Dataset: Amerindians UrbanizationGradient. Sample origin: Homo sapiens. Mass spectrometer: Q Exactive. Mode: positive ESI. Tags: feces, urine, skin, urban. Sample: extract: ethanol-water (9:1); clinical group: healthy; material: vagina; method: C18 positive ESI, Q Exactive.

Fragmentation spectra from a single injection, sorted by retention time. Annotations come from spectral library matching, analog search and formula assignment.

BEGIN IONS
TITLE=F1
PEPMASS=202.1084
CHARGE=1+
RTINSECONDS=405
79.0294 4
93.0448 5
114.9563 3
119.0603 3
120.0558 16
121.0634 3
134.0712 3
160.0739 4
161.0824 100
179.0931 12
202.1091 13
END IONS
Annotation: The ion is C10H12N5+. Confidence 1.00.
Fragment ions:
m/z 202.1091 C10H12N5+ precursor
m/z 161.0824 C8H9N4+ (C2H3N lost)
m/z 120.0558 C6H6N3+ (C4H6N2 lost)
m/z 93.0448 C5H5N2+

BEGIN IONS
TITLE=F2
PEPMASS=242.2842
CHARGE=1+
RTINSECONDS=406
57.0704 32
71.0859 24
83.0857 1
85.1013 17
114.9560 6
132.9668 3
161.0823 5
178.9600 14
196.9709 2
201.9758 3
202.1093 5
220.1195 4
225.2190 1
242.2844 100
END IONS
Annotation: The ion is C16H36N+. Likely class: Organonitrogen compounds. Confidence 1.00.
Fragment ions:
m/z 242.2844 C16H36N+ precursor
m/z 85.1013 C6H13+
m/z 71.0859 C5H11+
m/z 57.0704 C4H9+

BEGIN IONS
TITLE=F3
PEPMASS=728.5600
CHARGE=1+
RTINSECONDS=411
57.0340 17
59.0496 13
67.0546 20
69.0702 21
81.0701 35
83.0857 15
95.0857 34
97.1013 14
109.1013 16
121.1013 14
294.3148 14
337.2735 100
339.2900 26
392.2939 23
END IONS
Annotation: The ion is C41H79NO7P+. Likely class: Glycerophospholipids. Confidence 1.00.
Fragment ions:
m/z 339.2900 C21H39O3+
m/z 337.2735 C21H37O3+
m/z 294.3148 C20H40N+
m/z 109.1013 C8H13+
m/z 97.1013 C7H13+
m/z 95.0857 C7H11+
m/z 83.0857 C6H11+
m/z 81.0701 C6H9+
m/z 69.0702 C5H9+
m/z 67.0546 C5H7+
m/z 59.0496 C3H7O+
m/z 57.0340 C3H5O+

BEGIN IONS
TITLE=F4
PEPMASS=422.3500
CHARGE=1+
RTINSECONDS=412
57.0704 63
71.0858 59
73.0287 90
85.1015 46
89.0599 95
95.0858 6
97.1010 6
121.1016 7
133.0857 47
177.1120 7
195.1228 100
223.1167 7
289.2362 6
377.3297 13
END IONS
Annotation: Ion C22H48NO6+, likely [M+NH4]+ of C22H44O6; structure open. Likely class: Carboxylic acids and derivatives. Confidence 0.93.
Fragment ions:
m/z 289.2362 C16H33O4+
m/z 223.1167 C9H19O6+
m/z 195.1228 C8H19O5+
m/z 97.1010 C7H13+
m/z 95.0858 C7H11+
m/z 85.1015 C6H13+
m/z 73.0287 C3H5O2+
m/z 71.0858 C5H11+
m/z 57.0704 C4H9+
Ranked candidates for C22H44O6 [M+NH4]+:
CCCCCCCCCCCCCOCCOCCOCCOCCOC=O (in silico): 20%
something else: 80%

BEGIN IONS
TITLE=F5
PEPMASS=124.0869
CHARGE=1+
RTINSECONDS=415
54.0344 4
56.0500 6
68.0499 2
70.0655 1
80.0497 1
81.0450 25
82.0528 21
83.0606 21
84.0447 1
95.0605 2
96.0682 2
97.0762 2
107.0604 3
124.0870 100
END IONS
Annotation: The ion is C6H10N3+. Confidence 1.00.
Fragment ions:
m/z 124.0870 C6H10N3+ precursor
m/z 107.0604 C6H7N2+ (NH3 lost)
m/z 97.0762 C5H9N2+ (HCN lost)
m/z 95.0605 C5H7N2+ (CH3N lost)
m/z 83.0606 C4H7N2+ (C2H3N lost)
m/z 81.0450 C4H5N2+ (C2H5N lost)
m/z 68.0499 C4H6N+ (C2H4N2 lost)
m/z 56.0500 C3H6N+ (C3H4N2 lost)
m/z 54.0344 C3H4N+ (C3H6N2 lost)

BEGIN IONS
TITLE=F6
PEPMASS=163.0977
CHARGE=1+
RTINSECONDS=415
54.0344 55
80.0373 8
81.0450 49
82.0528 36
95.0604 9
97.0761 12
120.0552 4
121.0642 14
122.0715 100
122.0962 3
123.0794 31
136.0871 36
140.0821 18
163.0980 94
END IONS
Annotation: The ion is C8H11N4+. Confidence 1.00.
Fragment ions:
m/z 163.0980 C8H11N4+ precursor
m/z 136.0871 C7H10N3+ (HCN lost)
m/z 123.0794 C6H9N3+•
m/z 122.0715 C6H8N3+ (C2H3N lost)
m/z 121.0642 C6H7N3+•
m/z 97.0761 C5H9N2+ (C3H2N2 lost)
m/z 95.0604 C5H7N2+ (C3H4N2 lost)
m/z 81.0450 C4H5N2+ (C4H6N2 lost)
m/z 54.0344 C3H4N+

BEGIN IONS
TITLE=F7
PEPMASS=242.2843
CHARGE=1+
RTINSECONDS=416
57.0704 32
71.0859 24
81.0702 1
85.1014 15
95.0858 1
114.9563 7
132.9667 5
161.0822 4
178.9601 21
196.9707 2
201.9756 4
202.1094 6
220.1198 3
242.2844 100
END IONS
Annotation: The ion is C16H36N+. Likely class: Organonitrogen compounds. Confidence 1.00.
Fragment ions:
m/z 242.2844 C16H36N+ precursor
m/z 85.1014 C6H13+
m/z 71.0859 C5H11+
m/z 57.0704 C4H9+

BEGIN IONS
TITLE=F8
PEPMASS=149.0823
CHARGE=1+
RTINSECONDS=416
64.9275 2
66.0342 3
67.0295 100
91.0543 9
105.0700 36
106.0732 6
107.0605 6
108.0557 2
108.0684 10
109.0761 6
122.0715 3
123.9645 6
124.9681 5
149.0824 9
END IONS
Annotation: The ion is C7H9N4+. Confidence 1.00.
Fragment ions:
m/z 149.0824 C7H9N4+ precursor
m/z 109.0761 C6H9N2+ (CN2 lost)
m/z 108.0684 C6H8N2+•
m/z 107.0605 C6H7N2+ (CH2N2 lost)
m/z 67.0295 C3H3N2+ (C4H6N2 lost)
Ranked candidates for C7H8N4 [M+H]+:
(2,6-dimethylpyrimidin-4-yl)cyanamide, Cc1cc(NC#N)nc(C)n1: 44%
(4,6-Dimethylpyrimidin-2-yl)cyanamide, Cc1cc(C)nc(NC#N)n1: 12%
5,7-dimethyl-[1,2,4]triazolo[1,5-a]pyrimidine, Cc1cc(C)n2ncnc2n1: 9%
something else: 35%

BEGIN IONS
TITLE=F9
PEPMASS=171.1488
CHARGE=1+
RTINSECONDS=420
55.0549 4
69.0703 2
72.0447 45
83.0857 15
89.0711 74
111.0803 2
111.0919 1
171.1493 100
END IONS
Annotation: Ion C9H19N2O+, likely [M+H]+ of C9H18N2O; structure open. Confidence 0.91.
Fragment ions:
m/z 171.1493 C9H19N2O+ precursor
m/z 89.0711 C3H9N2O+ (C6H10 lost)
m/z 83.0857 C6H11+ (C3H8N2O lost)
m/z 72.0447 C3H6NO+ (C6H13N lost)
m/z 55.0549 C4H7+
Ranked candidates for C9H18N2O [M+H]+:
3-Cyclohexyl-1,1-dimethylurea, CN(C)C(=O)NC1CCCCC1: 28%
something else: 72%

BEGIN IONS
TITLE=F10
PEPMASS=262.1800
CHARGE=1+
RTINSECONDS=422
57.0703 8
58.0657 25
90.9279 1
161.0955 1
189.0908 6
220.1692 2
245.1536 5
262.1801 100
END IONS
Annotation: The ion is C16H24NO2+. Confidence 1.00.
Fragment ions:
m/z 262.1801 C16H24NO2+ precursor
m/z 245.1536 C16H21O2+ (NH3 lost)
m/z 220.1692 C14H22NO+ (C2H2O lost)
m/z 189.0908 C12H13O2+ (C4H11N lost)
m/z 161.0955 C11H13O+
m/z 58.0657 C3H8N+
m/z 57.0703 C4H9+

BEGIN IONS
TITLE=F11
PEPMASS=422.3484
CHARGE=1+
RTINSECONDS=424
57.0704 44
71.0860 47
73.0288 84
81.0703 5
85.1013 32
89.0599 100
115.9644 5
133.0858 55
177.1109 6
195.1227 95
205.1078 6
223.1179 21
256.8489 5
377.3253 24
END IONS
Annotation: Ion C22H48NO6+, likely [M+NH4]+ of C22H44O6; structure open. Likely class: Carboxylic acids and derivatives. Confidence 0.94.
Fragment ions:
m/z 377.3253 C21H45O5+ (CH3NO lost)
m/z 223.1179 C9H19O6+
m/z 205.1078 C9H17O5+
m/z 195.1227 C8H19O5+
m/z 85.1013 C6H13+
m/z 81.0703 C6H9+
m/z 73.0288 C3H5O2+
m/z 71.0860 C5H11+
m/z 57.0704 C4H9+
Ranked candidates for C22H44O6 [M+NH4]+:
CCCCCCCCCCCCCOCCOCCOCCOCCOC=O (in silico): 20%
something else: 80%

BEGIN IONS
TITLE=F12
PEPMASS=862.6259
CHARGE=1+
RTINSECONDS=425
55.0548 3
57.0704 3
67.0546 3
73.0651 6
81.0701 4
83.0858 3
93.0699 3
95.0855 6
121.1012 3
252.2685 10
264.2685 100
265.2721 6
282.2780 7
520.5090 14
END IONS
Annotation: Tentative: Hex2Cer 18:1;O2/16:0 (C46H87NO13, [M+H]+). Double-bond positions are not determined. Compound class: dihexosylceramide.
Fragment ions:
m/z 520.5090 C34H66NO2+
m/z 282.2780 C18H36NO+
m/z 264.2685 C18H34N+
m/z 252.2685 C17H34N+
m/z 95.0855 C7H11+
m/z 93.0699 C7H9+

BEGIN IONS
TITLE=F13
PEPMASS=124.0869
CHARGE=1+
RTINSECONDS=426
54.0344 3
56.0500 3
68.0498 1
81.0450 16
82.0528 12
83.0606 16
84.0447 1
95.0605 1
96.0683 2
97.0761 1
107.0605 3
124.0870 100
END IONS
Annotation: The ion is C6H10N3+. Confidence 1.00.
Fragment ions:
m/z 124.0870 C6H10N3+ precursor
m/z 107.0605 C6H7N2+ (NH3 lost)
m/z 97.0761 C5H9N2+ (HCN lost)
m/z 95.0605 C5H7N2+ (CH3N lost)
m/z 83.0606 C4H7N2+ (C2H3N lost)
m/z 81.0450 C4H5N2+ (C2H5N lost)
m/z 68.0498 C4H6N+ (C2H4N2 lost)
m/z 56.0500 C3H6N+ (C3H4N2 lost)
m/z 54.0344 C3H4N+ (C3H6N2 lost)

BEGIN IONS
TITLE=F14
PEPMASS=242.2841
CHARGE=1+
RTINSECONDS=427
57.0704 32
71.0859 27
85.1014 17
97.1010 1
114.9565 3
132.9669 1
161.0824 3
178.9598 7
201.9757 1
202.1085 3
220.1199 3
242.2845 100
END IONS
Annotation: The ion is C16H36N+. Likely class: Organonitrogen compounds. Possibly formed in the source. Confidence 1.00.
Fragment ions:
m/z 242.2845 C16H36N+ precursor
m/z 85.1014 C6H13+
m/z 71.0859 C5H11+
m/z 57.0704 C4H9+

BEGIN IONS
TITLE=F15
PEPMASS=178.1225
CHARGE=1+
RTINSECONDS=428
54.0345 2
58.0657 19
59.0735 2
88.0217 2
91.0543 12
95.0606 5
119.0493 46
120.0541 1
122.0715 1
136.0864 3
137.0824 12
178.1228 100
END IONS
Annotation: The ion is C11H16NO+. Confidence 1.00.
Fragment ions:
m/z 178.1228 C11H16NO+ precursor
m/z 119.0493 C8H7O+ (C3H9N lost)
m/z 91.0543 C7H7+ (C4H9NO lost)
m/z 58.0657 C3H8N+
Ranked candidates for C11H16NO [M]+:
trimethyl(phenacyl)azanium, C[N+](C)(C)CC(=O)c1ccccc1: 45%
(4-formylphenyl)methyl-trimethylazanium, C[N+](C)(C)Cc1ccc(C=O)cc1: 7%
trimethyl-(2-oxo-1-phenylethyl)azanium, C[N+](C)(C)C(C=O)c1ccccc1: 4%
something else: 44%

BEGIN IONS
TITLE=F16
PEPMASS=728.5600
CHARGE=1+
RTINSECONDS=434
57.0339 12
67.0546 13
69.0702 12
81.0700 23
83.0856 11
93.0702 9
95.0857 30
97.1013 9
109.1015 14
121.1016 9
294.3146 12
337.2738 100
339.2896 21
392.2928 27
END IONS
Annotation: The ion is C41H79NO7P+. Likely class: Glycerophospholipids. Confidence 1.00.
Fragment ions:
m/z 392.2928 C20H43NO4P+
m/z 339.2896 C21H39O3+
m/z 337.2738 C21H37O3+
m/z 294.3146 C20H40N+
m/z 109.1015 C8H13+
m/z 97.1013 C7H13+
m/z 95.0857 C7H11+
m/z 93.0702 C7H9+
m/z 83.0856 C6H11+
m/z 81.0700 C6H9+
m/z 69.0702 C5H9+
m/z 67.0546 C5H7+
m/z 57.0339 C3H5O+

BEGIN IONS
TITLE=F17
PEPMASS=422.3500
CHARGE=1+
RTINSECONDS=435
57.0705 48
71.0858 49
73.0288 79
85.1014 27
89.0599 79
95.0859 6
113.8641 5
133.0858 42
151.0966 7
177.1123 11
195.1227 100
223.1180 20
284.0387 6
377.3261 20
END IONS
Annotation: Ion C22H48NO6+, likely [M+NH4]+ of C22H44O6; structure open. Likely class: Carboxylic acids and derivatives. Confidence 0.94.
Fragment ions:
m/z 377.3261 C21H45O5+ (CH3NO lost)
m/z 223.1180 C9H19O6+
m/z 195.1227 C8H19O5+
m/z 151.0966 C6H15O4+
m/z 95.0859 C7H11+
m/z 85.1014 C6H13+
m/z 73.0288 C3H5O2+
m/z 71.0858 C5H11+
m/z 57.0705 C4H9+
Ranked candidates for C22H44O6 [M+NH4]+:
CCCCCCCCCCCCCOCCOCCOCCOCCOC=O (in silico): 20%
something else: 80%

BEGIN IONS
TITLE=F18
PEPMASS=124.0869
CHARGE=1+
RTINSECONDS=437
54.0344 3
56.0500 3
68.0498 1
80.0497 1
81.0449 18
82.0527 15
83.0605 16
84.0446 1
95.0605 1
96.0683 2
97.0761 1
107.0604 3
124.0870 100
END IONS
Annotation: The ion is C6H10N3+. Confidence 1.00.
Fragment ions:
m/z 124.0870 C6H10N3+ precursor
m/z 107.0604 C6H7N2+ (NH3 lost)
m/z 97.0761 C5H9N2+ (HCN lost)
m/z 95.0605 C5H7N2+ (CH3N lost)
m/z 83.0605 C4H7N2+ (C2H3N lost)
m/z 81.0449 C4H5N2+ (C2H5N lost)
m/z 68.0498 C4H6N+ (C2H4N2 lost)
m/z 56.0500 C3H6N+ (C3H4N2 lost)
m/z 54.0344 C3H4N+ (C3H6N2 lost)

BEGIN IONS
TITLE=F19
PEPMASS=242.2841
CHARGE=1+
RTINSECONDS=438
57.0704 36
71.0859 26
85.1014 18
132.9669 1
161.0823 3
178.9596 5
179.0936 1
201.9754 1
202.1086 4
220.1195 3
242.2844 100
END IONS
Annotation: The ion is C16H36N+. Likely class: Organonitrogen compounds. Possibly formed in the source. Confidence 1.00.
Fragment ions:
m/z 242.2844 C16H36N+ precursor
m/z 85.1014 C6H13+
m/z 71.0859 C5H11+
m/z 57.0704 C4H9+

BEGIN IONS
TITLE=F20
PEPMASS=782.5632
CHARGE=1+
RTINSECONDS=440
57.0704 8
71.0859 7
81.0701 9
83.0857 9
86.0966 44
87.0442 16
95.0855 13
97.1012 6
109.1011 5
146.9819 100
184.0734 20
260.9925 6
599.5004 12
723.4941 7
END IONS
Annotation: Lipid PC 34:1 (C42H82NO8P, [M+Na]+); chains and positions are not fixed. Confidence 0.92.
Fragment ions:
m/z 723.4941 C39H73NaO8P+ (C3H9N lost)
m/z 599.5004 C37H68NaO4+
m/z 146.9819 C2H5NaO4P+
m/z 109.1011 C8H13+
m/z 97.1012 C7H13+
m/z 95.0855 C7H11+
m/z 87.0442 C4H7O2+
m/z 86.0966 C5H12N+
m/z 83.0857 C6H11+
m/z 81.0701 C6H9+
m/z 71.0859 C5H11+
m/z 57.0704 C4H9+

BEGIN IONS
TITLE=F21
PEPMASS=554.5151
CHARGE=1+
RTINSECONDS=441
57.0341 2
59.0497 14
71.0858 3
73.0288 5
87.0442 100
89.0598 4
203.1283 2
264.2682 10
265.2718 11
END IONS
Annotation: Ion formula probably C34H68NO4+. Confidence 0.74.
Fragment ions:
m/z 264.2682 C18H34N+
m/z 87.0442 C4H7O2+
m/z 73.0288 C3H5O2+
m/z 59.0497 C3H7O+

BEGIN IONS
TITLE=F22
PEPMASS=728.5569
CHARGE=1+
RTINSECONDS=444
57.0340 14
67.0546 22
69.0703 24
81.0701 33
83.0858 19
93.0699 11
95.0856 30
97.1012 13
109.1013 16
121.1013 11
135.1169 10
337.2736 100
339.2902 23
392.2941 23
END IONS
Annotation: The ion is C41H79NO7P+. Likely class: Glycerophospholipids. Confidence 1.00.
Fragment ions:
m/z 339.2902 C21H39O3+
m/z 337.2736 C21H37O3+
m/z 135.1169 C10H15+
m/z 109.1013 C8H13+
m/z 97.1012 C7H13+
m/z 95.0856 C7H11+
m/z 93.0699 C7H9+
m/z 83.0858 C6H11+
m/z 81.0701 C6H9+
m/z 69.0703 C5H9+
m/z 67.0546 C5H7+
m/z 57.0340 C3H5O+

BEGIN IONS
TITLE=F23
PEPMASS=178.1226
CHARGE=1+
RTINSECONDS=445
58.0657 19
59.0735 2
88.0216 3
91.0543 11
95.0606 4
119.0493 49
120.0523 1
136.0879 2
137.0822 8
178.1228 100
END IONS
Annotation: The ion is C11H16NO+. Confidence 1.00.
Fragment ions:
m/z 178.1228 C11H16NO+ precursor
m/z 119.0493 C8H7O+ (C3H9N lost)
m/z 91.0543 C7H7+ (C4H9NO lost)
m/z 58.0657 C3H8N+
Ranked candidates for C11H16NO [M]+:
trimethyl(phenacyl)azanium, C[N+](C)(C)CC(=O)c1ccccc1: 45%
(4-formylphenyl)methyl-trimethylazanium, C[N+](C)(C)Cc1ccc(C=O)cc1: 7%
trimethyl-(2-oxo-1-phenylethyl)azanium, C[N+](C)(C)C(C=O)c1ccccc1: 4%
something else: 44%

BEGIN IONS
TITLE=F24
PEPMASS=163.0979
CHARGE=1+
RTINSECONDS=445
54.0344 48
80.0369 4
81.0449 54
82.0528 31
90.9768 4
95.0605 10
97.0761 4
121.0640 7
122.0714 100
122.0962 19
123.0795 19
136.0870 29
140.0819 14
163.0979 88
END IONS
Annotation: The ion is C8H11N4+. Confidence 1.00.
Fragment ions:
m/z 163.0979 C8H11N4+ precursor
m/z 136.0870 C7H10N3+ (HCN lost)
m/z 123.0795 C6H9N3+•
m/z 122.0714 C6H8N3+ (C2H3N lost)
m/z 95.0605 C5H7N2+ (C3H4N2 lost)
m/z 81.0449 C4H5N2+ (C4H6N2 lost)
m/z 54.0344 C3H4N+

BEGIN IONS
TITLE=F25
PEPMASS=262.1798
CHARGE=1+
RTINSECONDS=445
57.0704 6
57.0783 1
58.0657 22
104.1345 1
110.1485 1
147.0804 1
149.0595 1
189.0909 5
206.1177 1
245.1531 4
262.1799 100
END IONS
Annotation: The ion is C16H24NO2+. Confidence 1.00.
Fragment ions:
m/z 262.1799 C16H24NO2+ precursor
m/z 245.1531 C16H21O2+ (NH3 lost)
m/z 206.1177 C12H16NO2+ (C4H8 lost)
m/z 189.0909 C12H13O2+ (C4H11N lost)
m/z 149.0595 C9H9O2+
m/z 147.0804 C10H11O+
m/z 58.0657 C3H8N+
m/z 57.0704 C4H9+

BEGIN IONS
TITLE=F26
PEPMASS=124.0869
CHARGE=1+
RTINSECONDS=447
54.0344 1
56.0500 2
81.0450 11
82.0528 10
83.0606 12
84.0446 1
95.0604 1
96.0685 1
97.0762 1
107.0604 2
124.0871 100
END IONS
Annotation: The ion is C6H10N3+. Confidence 1.00.
Fragment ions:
m/z 124.0871 C6H10N3+ precursor
m/z 107.0604 C6H7N2+ (NH3 lost)
m/z 97.0762 C5H9N2+ (HCN lost)
m/z 95.0604 C5H7N2+ (CH3N lost)
m/z 83.0606 C4H7N2+ (C2H3N lost)
m/z 81.0450 C4H5N2+ (C2H5N lost)
m/z 56.0500 C3H6N+ (C3H4N2 lost)
m/z 54.0344 C3H4N+ (C3H6N2 lost)

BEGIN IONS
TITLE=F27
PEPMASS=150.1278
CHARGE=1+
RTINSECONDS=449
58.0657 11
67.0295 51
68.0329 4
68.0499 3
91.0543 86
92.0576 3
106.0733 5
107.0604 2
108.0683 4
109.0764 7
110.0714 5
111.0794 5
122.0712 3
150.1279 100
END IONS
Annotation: The ion is C10H16N+. Likely class: Benzene and substituted derivatives. Confidence 1.00.
Fragment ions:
m/z 150.1279 C10H16N+ precursor
m/z 91.0543 C7H7+ (C3H9N lost)
m/z 58.0657 C3H8N+ (C7H8 lost)

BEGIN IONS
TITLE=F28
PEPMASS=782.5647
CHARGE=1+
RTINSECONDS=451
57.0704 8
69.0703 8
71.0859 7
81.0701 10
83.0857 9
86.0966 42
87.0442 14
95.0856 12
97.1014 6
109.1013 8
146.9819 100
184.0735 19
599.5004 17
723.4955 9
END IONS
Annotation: Ion formula probably C42H82NNaO8P+. Likely class: Glycerophospholipids. Confidence 0.64.
Fragment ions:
m/z 723.4955 C39H73NaO8P+ (C3H9N lost)
m/z 599.5004 C37H68NaO4+
m/z 146.9819 C2H5NaO4P+
m/z 109.1013 C8H13+
m/z 97.1014 C7H13+
m/z 95.0856 C7H11+
m/z 87.0442 C4H7O2+
m/z 86.0966 C5H12N+
m/z 83.0857 C6H11+
m/z 81.0701 C6H9+
m/z 71.0859 C5H11+
m/z 69.0703 C5H9+
m/z 57.0704 C4H9+

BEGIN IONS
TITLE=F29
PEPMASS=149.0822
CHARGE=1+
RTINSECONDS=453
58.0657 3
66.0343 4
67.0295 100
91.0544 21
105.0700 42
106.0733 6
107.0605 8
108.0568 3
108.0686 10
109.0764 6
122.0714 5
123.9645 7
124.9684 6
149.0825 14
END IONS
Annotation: The ion is C7H9N4+. Confidence 1.00.
Fragment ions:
m/z 149.0825 C7H9N4+ precursor
m/z 122.0714 C6H8N3+ (HCN lost)
m/z 109.0764 C6H9N2+ (CN2 lost)
m/z 107.0605 C6H7N2+ (CH2N2 lost)
m/z 67.0295 C3H3N2+ (C4H6N2 lost)
Ranked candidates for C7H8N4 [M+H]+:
(2,6-dimethylpyrimidin-4-yl)cyanamide, Cc1cc(NC#N)nc(C)n1: 44%
(4,6-Dimethylpyrimidin-2-yl)cyanamide, Cc1cc(C)nc(NC#N)n1: 12%
5,7-dimethyl-[1,2,4]triazolo[1,5-a]pyrimidine, Cc1cc(C)n2ncnc2n1: 9%
something else: 35%

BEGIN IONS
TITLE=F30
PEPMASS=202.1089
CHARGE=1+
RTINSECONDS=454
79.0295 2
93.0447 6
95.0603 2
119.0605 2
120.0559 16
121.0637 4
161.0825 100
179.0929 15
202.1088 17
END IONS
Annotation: The ion is C10H12N5+. Confidence 0.99.
Fragment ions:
m/z 202.1088 C10H12N5+ precursor
m/z 161.0825 C8H9N4+ (C2H3N lost)
m/z 120.0559 C6H6N3+ (C4H6N2 lost)
m/z 93.0447 C5H5N2+

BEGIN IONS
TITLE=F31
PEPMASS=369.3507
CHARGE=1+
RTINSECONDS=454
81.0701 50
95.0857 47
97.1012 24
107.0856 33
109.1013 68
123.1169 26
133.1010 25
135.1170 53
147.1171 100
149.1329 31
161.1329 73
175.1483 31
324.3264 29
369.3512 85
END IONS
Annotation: The ion is C27H45+. Likely class: Steroids and steroid derivatives. Confidence 1.00.
Fragment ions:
m/z 369.3512 C27H45+ precursor
m/z 175.1483 C13H19+
m/z 161.1329 C12H17+
m/z 149.1329 C11H17+
m/z 147.1171 C11H15+
m/z 135.1170 C10H15+
m/z 133.1010 C10H13+
m/z 123.1169 C9H15+
m/z 109.1013 C8H13+
m/z 107.0856 C8H11+
m/z 97.1012 C7H13+
m/z 95.0857 C7H11+
m/z 81.0701 C6H9+

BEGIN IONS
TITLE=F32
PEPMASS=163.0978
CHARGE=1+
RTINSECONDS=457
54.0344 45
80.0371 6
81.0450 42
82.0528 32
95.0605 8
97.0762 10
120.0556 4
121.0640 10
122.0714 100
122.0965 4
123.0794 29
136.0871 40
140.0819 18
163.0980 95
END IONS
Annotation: The ion is C8H11N4+. Confidence 1.00.
Fragment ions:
m/z 163.0980 C8H11N4+ precursor
m/z 136.0871 C7H10N3+ (HCN lost)
m/z 123.0794 C6H9N3+•
m/z 122.0714 C6H8N3+ (C2H3N lost)
m/z 120.0556 C6H6N3+ (C2H5N lost)
m/z 97.0762 C5H9N2+ (C3H2N2 lost)
m/z 95.0605 C5H7N2+ (C3H4N2 lost)
m/z 81.0450 C4H5N2+ (C4H6N2 lost)
m/z 54.0344 C3H4N+

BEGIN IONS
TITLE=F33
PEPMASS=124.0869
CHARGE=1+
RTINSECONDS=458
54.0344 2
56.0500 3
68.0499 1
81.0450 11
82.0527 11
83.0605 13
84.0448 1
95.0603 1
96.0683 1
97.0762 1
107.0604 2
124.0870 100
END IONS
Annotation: The ion is C6H10N3+. Confidence 1.00.
Fragment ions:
m/z 124.0870 C6H10N3+ precursor
m/z 107.0604 C6H7N2+ (NH3 lost)
m/z 97.0762 C5H9N2+ (HCN lost)
m/z 95.0603 C5H7N2+ (CH3N lost)
m/z 83.0605 C4H7N2+ (C2H3N lost)
m/z 81.0450 C4H5N2+ (C2H5N lost)
m/z 68.0499 C4H6N+ (C2H4N2 lost)
m/z 56.0500 C3H6N+ (C3H4N2 lost)
m/z 54.0344 C3H4N+ (C3H6N2 lost)
